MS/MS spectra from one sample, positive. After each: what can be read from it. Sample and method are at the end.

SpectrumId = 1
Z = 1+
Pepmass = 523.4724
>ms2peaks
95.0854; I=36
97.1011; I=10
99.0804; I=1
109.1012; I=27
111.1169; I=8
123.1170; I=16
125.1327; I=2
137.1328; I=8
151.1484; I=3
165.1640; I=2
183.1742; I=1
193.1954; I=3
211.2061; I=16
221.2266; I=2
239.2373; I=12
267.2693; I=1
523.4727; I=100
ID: The ion is C33H63O4+. Elutes at 21.8 min.
Annotated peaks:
- m/z 95.0854 C7H11+
- m/z 97.1011 C7H13+
- m/z 109.1012 C8H13+
- m/z 111.1169 C8H15+
- m/z 123.1170 C9H15+
- m/z 125.1327 C9H17+
- m/z 137.1328 C10H17+
- m/z 151.1484 C11H19+
- m/z 165.1640 C12H21+
- m/z 193.1954 C14H25+
- m/z 211.2061 C14H27O+
- m/z 221.2266 C16H29+
- m/z 239.2373 C16H31O+
- m/z 523.4727 C33H63O4+ precursor

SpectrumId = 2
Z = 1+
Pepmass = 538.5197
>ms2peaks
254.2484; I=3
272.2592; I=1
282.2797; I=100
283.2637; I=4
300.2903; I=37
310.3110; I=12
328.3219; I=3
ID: Ion C34H68NO3+, likely [M+H]+ of C34H67NO3; structure open. Likely class: Fatty Acyls. Elutes at 22.1 min.
Candidates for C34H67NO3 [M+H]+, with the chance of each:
- 2-(hexadecanoylamino)ethyl hexadecanoate, CCCCCCCCCCCCCCCC(=O)NCCOC(=O)CCCCCCCCCCCCCCC 25%
- N-hexadecanoyl-N-(2-hydroxyethyl)hexadecanamide, CCCCCCCCCCCCCCCC(=O)N(CCO)C(=O)CCCCCCCCCCCCCCC 6%
- none of these 69%
Annotated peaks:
- m/z 282.2797 C18H36NO+
- m/z 283.2637 C18H35O2+
- m/z 300.2903 C18H38NO2+
- m/z 310.3110 C20H40NO+

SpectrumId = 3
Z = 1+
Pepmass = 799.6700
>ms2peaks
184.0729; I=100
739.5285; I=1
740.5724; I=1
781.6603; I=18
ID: Ion C46H92N2O6P+, likely [M+H]+ of C46H91N2O6P; structure open. Elutes at 22.7 min.
Annotated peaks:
- m/z 184.0729 C5H15NO4P+
- m/z 781.6603 C46H90N2O5P+

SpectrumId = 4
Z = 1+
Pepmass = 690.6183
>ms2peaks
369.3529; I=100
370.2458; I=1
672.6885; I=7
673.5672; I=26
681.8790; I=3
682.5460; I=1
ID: Fragments are those of a cholesteryl ester. Mass fits CE 20:4, C47H76O2, as [M+NH4]+. Elutes at 28.0 min.
Annotated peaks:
- m/z 369.3529 C27H45+

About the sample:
MS platform: LTQ Velos ETD
Method: LC-MS/MS lipidomics, positive mode
Run type: pooled QC
Title: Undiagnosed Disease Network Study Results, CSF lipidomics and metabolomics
